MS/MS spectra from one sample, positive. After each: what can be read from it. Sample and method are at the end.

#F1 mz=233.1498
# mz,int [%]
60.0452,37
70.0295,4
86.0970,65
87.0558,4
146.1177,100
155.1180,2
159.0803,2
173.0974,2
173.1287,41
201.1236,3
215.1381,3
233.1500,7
C10H21N2O4+; most likely C10H20N2O4 as [M+H]+. No structure assigned. Estimated probability 0.99. It comes off at 3.3 min.
Ranked candidates for C10H20N2O4 [M+H]+: CCC(C)C(NC(=O)C(N)CO)C(=O)OC (in silico) 12%; other 88%
Fragment ions: 60.0452: C2H6NO+; 70.0295: C3H4NO+; 86.0970: C5H12N+; 146.1177: C7H16NO2+ (C3H5NO2 lost); 173.1287: C8H17N2O2+ (C2H4O2 lost); 233.1500: precursor

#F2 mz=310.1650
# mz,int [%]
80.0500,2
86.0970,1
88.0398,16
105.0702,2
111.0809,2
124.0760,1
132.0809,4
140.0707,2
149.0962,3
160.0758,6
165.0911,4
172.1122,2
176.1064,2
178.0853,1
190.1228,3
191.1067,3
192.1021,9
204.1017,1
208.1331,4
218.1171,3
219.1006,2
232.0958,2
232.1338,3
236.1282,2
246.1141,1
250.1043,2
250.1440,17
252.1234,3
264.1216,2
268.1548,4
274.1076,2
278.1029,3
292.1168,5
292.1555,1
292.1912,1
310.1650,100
Composition C16H24NO5+; not identified further. Estimated probability 1.00. It comes off at 3.3 min.
Fragment ions: 80.0500: C5H6N+; 86.0970: C5H12N+; 88.0398: C3H6NO2+; 105.0702: C8H9+; 111.0809: C7H11O+; 124.0760: C7H10NO+; 132.0809: C9H10N+; 140.0707: C7H10NO2+; 149.0962: C10H13O+; 160.0758: C10H10NO+; 165.0911: C10H13O2+; 172.1122: C12H14N+; 190.1228: C12H16NO+; 191.1067: C12H15O2+; 192.1021: C11H14NO2+; 204.1017: C12H14NO2+; 208.1331: C12H18NO2+; 232.1338: C14H18NO2+ (C2H6O3 lost); 236.1282: C13H18NO3+ (C3H6O2 lost); 246.1141: C14H16NO3+ (C2H8O2 lost); 250.1440: C14H20NO3+ (C2H4O2 lost); 252.1234: C13H18NO4+ (C3H6O lost); 268.1548: C14H22NO4+ (C2H2O lost); 292.1555: C16H22NO4+ (H2O lost); 310.1650: precursor

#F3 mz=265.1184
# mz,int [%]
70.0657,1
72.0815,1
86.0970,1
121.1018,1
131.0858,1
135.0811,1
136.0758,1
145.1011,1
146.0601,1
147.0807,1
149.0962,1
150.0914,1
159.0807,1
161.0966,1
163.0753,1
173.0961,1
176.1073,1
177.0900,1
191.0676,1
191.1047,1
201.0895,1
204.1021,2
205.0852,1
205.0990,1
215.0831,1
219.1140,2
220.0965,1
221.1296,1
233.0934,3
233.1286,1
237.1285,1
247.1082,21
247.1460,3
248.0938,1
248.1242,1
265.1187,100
Composition C13H17N2O4+; not identified further. Estimated probability 0.99. It comes off at 3.3 min.
Fragment ions: 72.0815: C4H10N+; 86.0970: C5H12N+; 146.0601: C9H8NO+; 149.0962: C10H13O+; 150.0914: C9H12NO+; 159.0807: C11H11O+; 176.1073: C11H14NO+ (C2H3NO3 lost); 204.1021: C12H14NO2+ (CH3NO2 lost); 219.1140: C12H15N2O2+ (CH2O2 lost); 221.1296: C12H17N2O2+ (CO2 lost); 233.0934: C12H13N2O3+ (CH4O lost); 247.1082: C13H15N2O3+ (H2O lost); 265.1187: precursor

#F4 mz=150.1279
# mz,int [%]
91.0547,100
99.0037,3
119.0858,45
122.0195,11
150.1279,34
Composition C10H16N+; not identified further. Estimated probability 1.00. It comes off at 3.4 min.
Fragment ions: 91.0547: C7H7+ (C3H9N lost); 119.0858: C9H11+ (CH5N lost); 150.1279: precursor

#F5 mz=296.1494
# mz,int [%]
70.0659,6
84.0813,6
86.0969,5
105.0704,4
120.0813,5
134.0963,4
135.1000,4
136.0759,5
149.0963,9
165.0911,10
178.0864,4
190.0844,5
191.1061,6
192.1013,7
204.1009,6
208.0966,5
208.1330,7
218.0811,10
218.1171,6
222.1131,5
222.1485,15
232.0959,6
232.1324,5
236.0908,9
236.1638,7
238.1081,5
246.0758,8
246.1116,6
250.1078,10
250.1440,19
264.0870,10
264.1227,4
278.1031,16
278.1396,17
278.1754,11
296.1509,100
Composition C15H22NO5+; not identified further. Estimated probability 1.00. It comes off at 3.4 min.
Fragment ions: 70.0659: C4H8N+; 84.0813: C5H10N+; 86.0969: C5H12N+; 105.0704: C8H9+; 120.0813: C8H10N+; 134.0963: C9H12N+; 136.0759: C8H10NO+; 149.0963: C10H13O+; 165.0911: C10H13O2+; 178.0864: C10H12NO2+; 208.0966: C11H14NO3+ (C4H8O2 lost); 208.1330: C12H18NO2+ (C3H4O3 lost); 218.0811: C12H12NO3+ (C3H10O2 lost); 222.1131: C12H16NO3+ (C3H6O2 lost); 238.1081: C12H16NO4+ (C3H6O lost); 250.1078: C13H16NO4+ (C2H6O lost); 250.1440: C14H20NO3+ (CH2O2 lost); 278.1396: C15H20NO4+ (H2O lost); 296.1509: precursor

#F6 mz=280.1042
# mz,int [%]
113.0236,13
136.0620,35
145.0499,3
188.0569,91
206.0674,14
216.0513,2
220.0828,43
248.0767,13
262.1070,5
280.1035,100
C11H14N5O4+; most likely C11H13N5O4 as [M+H]+. No structure assigned. Likely class: Carboxylic acids and derivatives. Estimated probability 0.97. It comes off at 3.4 min.
Ranked candidates for C11H13N5O4 [M+H]+: COC(=O)CC(Nc1ncnc2nc[nH]c12)C(=O)OC (in silico) 17%; other 83%
Fragment ions: 113.0236: C5H5O3+; 136.0620: C5H6N5+; 188.0569: C8H6N5O+ (C3H8O3 lost); 206.0674: C8H8N5O2+ (C3H6O2 lost); 220.0828: C9H10N5O2+ (C2H4O2 lost); 280.1035: precursor

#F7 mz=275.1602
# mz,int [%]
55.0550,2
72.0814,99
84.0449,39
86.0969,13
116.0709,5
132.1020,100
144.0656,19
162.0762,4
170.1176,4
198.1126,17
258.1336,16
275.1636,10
C12H23N2O5+; most likely C12H22N2O5 as [M+H]+. No structure assigned. Likely class: Carboxylic acids and derivatives. Estimated probability 0.99. It comes off at 3.4 min.
Ranked candidates for C12H22N2O5 [M+H]+: COC(=O)C(N)CCC(=O)NC(C(=O)OC)C(C)C (in silico) 14%; other 86%
Fragment ions: 72.0814: C4H10N+; 84.0449: C4H6NO+; 86.0969: C5H12N+; 116.0709: C5H10NO2+; 132.1020: C6H14NO2+; 144.0656: C6H10NO3+; 170.1176: C9H16NO2+; 198.1126: C10H16NO3+ (C2H7NO2 lost); 258.1336: C12H20NO5+ (NH3 lost); 275.1636: precursor

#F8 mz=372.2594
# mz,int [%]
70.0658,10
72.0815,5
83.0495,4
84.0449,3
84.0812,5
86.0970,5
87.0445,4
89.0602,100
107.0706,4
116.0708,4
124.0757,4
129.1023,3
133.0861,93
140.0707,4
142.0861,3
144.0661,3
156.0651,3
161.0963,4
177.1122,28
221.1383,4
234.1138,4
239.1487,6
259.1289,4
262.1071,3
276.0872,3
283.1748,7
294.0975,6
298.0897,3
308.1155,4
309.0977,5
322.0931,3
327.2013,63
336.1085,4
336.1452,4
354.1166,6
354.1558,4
C16H38NO8+; most likely C16H34O8 as [M+NH4]+. No structure assigned. Estimated probability 0.92. It comes off at 3.4 min.
Ranked candidates for C16H34O8 [M+NH4]+: CCOCCOCCOCCOCCOCCOCCOCCO 20%; other 80%
Fragment ions: 83.0495: C5H7O+; 87.0445: C4H7O2+; 89.0602: C4H9O2+; 133.0861: C6H13O3+; 177.1122: C8H17O4+

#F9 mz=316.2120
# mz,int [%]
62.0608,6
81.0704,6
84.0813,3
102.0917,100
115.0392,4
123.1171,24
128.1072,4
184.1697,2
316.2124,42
C16H30NO5+; most likely C16H29NO5 as [M+H]+. No structure assigned. Estimated probability 0.91. It comes off at 3.4 min.
Ranked candidates for C16H29NO5 [M+H]+: COC(=O)CCC(=O)OCCN1C(C)(C)CC(O)CC1(C)C 11%; CC1(C)CC(OC(=O)CCCC(=O)O)CC(C)(C)N1CCO (in silico) 3%; COC(=O)CCC(=O)OC1CC(C)(C)N(CCO)C(C)(C)C1 (in silico) 3%; other 83%
Fragment ions: 62.0608: C2H8NO+; 81.0704: C6H9+; 102.0917: C5H12NO+; 115.0392: C5H7O3+; 123.1171: C9H15+; 128.1072: C7H14NO+; 316.2124: precursor

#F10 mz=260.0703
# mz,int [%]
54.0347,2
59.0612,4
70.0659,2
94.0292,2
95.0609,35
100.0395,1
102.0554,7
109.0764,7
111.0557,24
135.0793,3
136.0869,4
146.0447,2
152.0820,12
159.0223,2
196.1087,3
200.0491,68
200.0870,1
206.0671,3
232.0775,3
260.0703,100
C9H14N3O4S+; most likely C9H13N3O4S as [M+H]+. No structure assigned. Estimated probability 0.95. It comes off at 3.4 min.
Fragment ions: 59.0612: C2H7N2+; 95.0609: C5H7N2+; 102.0554: C4H8NO2+; 109.0764: C6H9N2+; 111.0557: C5H7N2O+; 136.0869: C7H10N3+; 152.0820: C7H10N3O+; 196.1087: C9H14N3O2+ (O2S lost); 200.0491: C7H10N3O2S+ (C2H4O2 lost); 260.0703: precursor

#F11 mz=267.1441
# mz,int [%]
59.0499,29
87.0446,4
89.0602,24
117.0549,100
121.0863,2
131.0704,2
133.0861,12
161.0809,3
C11H23O7+; most likely C11H22O7 as [M+H]+. No structure assigned. Estimated probability 1.00. It comes off at 3.4 min.
Ranked candidates for C11H22O7 [M+H]+: COC(=O)COCCOCCOCCOCCO 26%; other 74%
Fragment ions: 59.0499: C3H7O+; 89.0602: C4H9O2+; 117.0549: C5H9O3+; 133.0861: C6H13O3+

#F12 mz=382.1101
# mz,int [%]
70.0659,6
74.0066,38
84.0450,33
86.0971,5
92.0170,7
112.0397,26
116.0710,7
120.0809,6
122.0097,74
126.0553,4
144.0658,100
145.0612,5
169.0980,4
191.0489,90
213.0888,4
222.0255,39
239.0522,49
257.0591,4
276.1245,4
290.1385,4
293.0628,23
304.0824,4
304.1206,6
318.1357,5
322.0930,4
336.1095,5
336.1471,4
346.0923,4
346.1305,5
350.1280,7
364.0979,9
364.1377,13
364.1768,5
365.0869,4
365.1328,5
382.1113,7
C13H24N3O6S2+; most likely C13H23N3O6S2 as [M+H]+. No structure assigned. Estimated probability 0.95. It comes off at 3.4 min.
Fragment ions: 70.0659: C4H8N+; 74.0066: C2H4NS+; 84.0450: C4H6NO+; 86.0971: C5H12N+; 92.0170: C2H6NOS+; 112.0397: C5H6NO2+; 116.0710: C5H10NO2+; 120.0809: C8H10N+; 144.0658: C6H10NO3+; 145.0612: C5H9N2O3+; 169.0980: C8H13N2O2+; 191.0489: C6H11N2O3S+; 222.0255: C7H12NO3S2+; 239.0522: C7H15N2O3S2+; 257.0591: C10H13N2O4S+; 293.0628: C10H17N2O4S2+ (C3H7NO2 lost); 382.1113: precursor

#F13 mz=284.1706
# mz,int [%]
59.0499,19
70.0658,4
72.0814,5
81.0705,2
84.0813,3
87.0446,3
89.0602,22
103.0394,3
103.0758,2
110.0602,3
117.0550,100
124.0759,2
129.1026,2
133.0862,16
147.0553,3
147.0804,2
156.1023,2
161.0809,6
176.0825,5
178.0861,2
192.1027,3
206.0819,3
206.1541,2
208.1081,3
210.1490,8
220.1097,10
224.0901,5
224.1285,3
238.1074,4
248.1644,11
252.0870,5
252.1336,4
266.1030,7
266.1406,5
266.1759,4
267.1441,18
C11H26NO7+; most likely C11H22O7 as [M+NH4]+. No structure assigned. Estimated probability 0.95. It comes off at 3.5 min.
Ranked candidates for C11H22O7 [M+NH4]+: COC(=O)COCCOCCOCCOCCO 19%; other 81%
Fragment ions: 59.0499: C3H7O+; 89.0602: C4H9O2+; 117.0550: C5H9O3+; 133.0862: C6H13O3+; 267.1441: C11H23O7+ (NH3 lost)

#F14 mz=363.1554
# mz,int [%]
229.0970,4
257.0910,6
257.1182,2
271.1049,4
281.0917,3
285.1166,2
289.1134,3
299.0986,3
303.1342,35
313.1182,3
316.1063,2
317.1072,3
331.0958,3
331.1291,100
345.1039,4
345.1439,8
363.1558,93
C18H23N2O6+; most likely C18H22N2O6 as [M+H]+. No structure assigned. Estimated probability 0.96. It comes off at 3.5 min.
Fragment ions: 303.1342: C16H19N2O4+ (C2H4O2 lost); 331.1291: C17H19N2O5+ (CH4O lost); 363.1558: precursor

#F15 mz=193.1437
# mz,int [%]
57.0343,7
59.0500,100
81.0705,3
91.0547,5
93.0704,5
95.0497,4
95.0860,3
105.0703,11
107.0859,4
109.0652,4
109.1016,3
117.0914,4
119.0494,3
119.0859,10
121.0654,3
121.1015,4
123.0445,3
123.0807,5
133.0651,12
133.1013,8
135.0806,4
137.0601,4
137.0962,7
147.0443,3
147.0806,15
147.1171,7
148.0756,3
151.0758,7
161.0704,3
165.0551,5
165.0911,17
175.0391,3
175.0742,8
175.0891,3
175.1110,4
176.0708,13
C9H21O4+; most likely C9H20O4 as [M+H]+. No structure assigned. Estimated probability 0.96. It comes off at 3.5 min.
Ranked candidates for C9H20O4 [M+H]+: 2-[2-(2-hydroxypropoxy)propoxy]propan-1-ol, CC(O)COC(C)COC(C)CO 33%; 3-[3-(3-hydroxypropoxy)propoxy]propan-1-ol, OCCCOCCCOCCCO 7%; other 60%
Fragment ions: 57.0343: C3H5O+; 59.0500: C3H7O+; 91.0547: C7H7+; 93.0704: C7H9+; 105.0703: C8H9+ (CH12O4 lost); 107.0859: C8H11+ (CH10O4 lost); 109.0652: C7H9O+ (C2H12O3 lost); 123.0807: C8H11O+ (CH10O3 lost)

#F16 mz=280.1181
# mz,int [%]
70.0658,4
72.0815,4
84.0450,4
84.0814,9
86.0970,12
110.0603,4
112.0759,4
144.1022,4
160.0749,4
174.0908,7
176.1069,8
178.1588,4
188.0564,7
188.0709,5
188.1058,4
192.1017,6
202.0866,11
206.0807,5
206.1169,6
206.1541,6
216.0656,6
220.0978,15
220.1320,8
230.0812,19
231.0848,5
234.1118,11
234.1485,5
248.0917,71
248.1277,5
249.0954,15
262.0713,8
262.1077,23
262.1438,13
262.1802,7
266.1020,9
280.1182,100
Composition C14H18NO5+; not identified further. Estimated probability 0.99. It comes off at 3.5 min.
Fragment ions: 70.0658: C4H8N+; 72.0815: C4H10N+; 84.0450: C4H6NO+; 84.0814: C5H10N+; 86.0970: C5H12N+; 110.0603: C6H8NO+; 112.0759: C6H10NO+; 144.1022: C7H14NO2+; 176.1069: C11H14NO+; 188.0564: C7H10NO5+ (C7H8 lost); 188.0709: C11H10NO2+ (C3H8O3 lost); 192.1017: C11H14NO2+ (C3H4O3 lost); 202.0866: C12H12NO2+ (C2H6O3 lost); 216.0656: C12H10NO3+ (C2H8O2 lost); 220.0978: C12H14NO3+ (C2H4O2 lost); 230.0812: C13H12NO3+ (CH6O2 lost); 248.0917: C13H14NO4+ (CH4O lost); 262.1077: C14H16NO4+ (H2O lost); 280.1182: precursor

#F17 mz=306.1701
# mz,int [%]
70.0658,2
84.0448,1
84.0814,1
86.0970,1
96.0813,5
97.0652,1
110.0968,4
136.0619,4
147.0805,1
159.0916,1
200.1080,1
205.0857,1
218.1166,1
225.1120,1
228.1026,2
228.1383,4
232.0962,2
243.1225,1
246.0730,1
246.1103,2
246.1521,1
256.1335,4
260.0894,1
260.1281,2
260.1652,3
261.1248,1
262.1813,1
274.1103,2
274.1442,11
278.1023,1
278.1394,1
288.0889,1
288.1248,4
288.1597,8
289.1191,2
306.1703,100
Composition C17H24NO4+; not identified further. Estimated probability 1.00. It comes off at 3.5 min.
Fragment ions: 70.0658: C4H8N+; 84.0448: C4H6NO+; 84.0814: C5H10N+; 86.0970: C5H12N+; 96.0813: C6H10N+; 97.0652: C6H9O+; 110.0968: C7H12N+; 147.0805: C10H11O+; 200.1080: C13H14NO+; 205.0857: C12H13O3+; 225.1120: C12H17O4+ (C5H7N lost); 228.1026: C14H14NO2+ (C3H10O2 lost); 228.1383: C15H18NO+ (C2H6O3 lost); 256.1335: C16H18NO2+ (CH6O2 lost); 260.1281: C15H18NO3+ (C2H6O lost); 260.1652: C16H22NO2+ (CH2O2 lost); 262.1813: C16H24NO2+ (CO2 lost); 274.1442: C16H20NO3+ (CH4O lost); 278.1394: C15H20NO4+ (C2H4 lost); 288.1597: C17H22NO3+ (H2O lost); 306.1703: precursor

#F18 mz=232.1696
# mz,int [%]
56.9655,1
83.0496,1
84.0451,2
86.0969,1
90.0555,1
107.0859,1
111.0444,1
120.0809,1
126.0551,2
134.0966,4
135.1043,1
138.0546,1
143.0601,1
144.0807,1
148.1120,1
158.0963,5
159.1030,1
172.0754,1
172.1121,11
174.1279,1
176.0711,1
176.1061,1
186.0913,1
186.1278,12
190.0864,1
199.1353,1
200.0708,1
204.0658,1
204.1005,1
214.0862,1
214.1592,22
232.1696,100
Composition C15H22NO+; not identified further. Estimated probability 0.94. It comes off at 3.5 min.
Fragment ions: 84.0451: C4H6NO+; 134.0966: C9H12N+ (C6H10O lost); 158.0963: C11H12N+ (C4H10O lost); 172.1121: C12H14N+ (C3H8O lost); 186.1278: C13H16N+ (C2H6O lost); 214.1592: C15H20N+ (H2O lost); 232.1696: precursor

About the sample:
Source given for the study: dissolved organic matter
Instrument: Q Exactive Plus
Preparation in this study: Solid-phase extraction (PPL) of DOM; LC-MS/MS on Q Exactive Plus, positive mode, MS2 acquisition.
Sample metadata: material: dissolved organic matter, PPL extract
Project: NIOZ data for DOM interlaboratory study
